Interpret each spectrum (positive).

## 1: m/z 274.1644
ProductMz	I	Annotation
257.082	8.5
229.087	12.6
215.071	9.9
125.096	4.2	C8H13O+
97.101	4.2	C7H13+
86.060	100.0	C4H8NO+
Call: Ion C13H24NO5+, likely [M+H]+ of C13H23NO5; structure open. Class: Carboxylic acids and derivatives. tR 2.9 min.
Possible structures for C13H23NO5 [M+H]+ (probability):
- 9-(3-carboxypropylamino)-9-oxononanoic acid, O=C(O)CCCCCCCC(=O)NCCCC(=O)O (in silico) 0.22
- other 0.78

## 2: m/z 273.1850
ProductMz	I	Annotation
273.185	100.0	C18H25O2+ precursor
255.175	13.6	C18H23O+ (H2O lost)
227.180	9.0	C17H23+ (CH2O2 lost)
161.096	18.7	C11H13O+
159.117	16.9	C12H15+
159.080	9.7	C11H11O+
157.101	8.7	C12H13+
145.101	26.6	C11H13+
143.086	8.3	C11H11+
133.102	10.0	C10H13+
131.086	23.1	C10H11+
119.086	13.5	C9H11+
105.070	10.2	C8H9+
81.070	10.4	C6H9+
Call: Composition C18H25O2+; not identified further. tR 3.7 min.

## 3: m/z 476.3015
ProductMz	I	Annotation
476.300	100.0	C27H42NO6+ precursor
458.292	57.6	C27H40NO5+ (H2O lost)
454.690	6.5
440.279	22.7	C27H38NO4+ (2 H2O lost)
415.454	5.9
412.281	5.9	C23H40O6+•
400.230	6.0
314.141	5.9
161.804	5.5
123.042	6.3
Call: Composition C27H42NO6+; not identified further. Class: Steroids and steroid derivatives. tR 4.5 min.

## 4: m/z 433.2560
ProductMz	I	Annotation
433.259	18.4	C23H38NaO6+ precursor
386.860	6.8
384.081	6.4
332.194	8.6
331.188	100.0	C18H28NaO4+
253.142	53.4	C12H22NaO4+
228.069	6.8
90.025	6.2
Call: Ion C23H38NaO6+, likely [M+Na]+ of C23H38O6; structure open. tR 7.6 min.
Possible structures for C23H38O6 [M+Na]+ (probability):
- CCC(C)C(=O)OC1CCCC2C=CC(C)C(CCC(O)CC(O)CC(=O)O)C21 0.19
- CCC(C)C(=O)OC1CC(C)CC2C=CCC(CCC(O)CC(O)CC(=O)O)C21 0.09
- CCC(C)C(=O)OC1CC(O)CC2CCC(C)C(CCC3CC(O)CC(=O)O3)C21 0.08
- other 0.64

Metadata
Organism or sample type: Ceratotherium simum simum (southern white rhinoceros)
Mass spectrometer: Q Exactive
Material: feces
Sex: female
Latitude and longitude as deposited: 32.88 N, 117.23 W
Setting: zoo
Method: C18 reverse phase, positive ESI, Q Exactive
Extract: methanol-water (1:1)
Health: healthy
Dataset: SD Zoo - Rhino fecal samples 2019
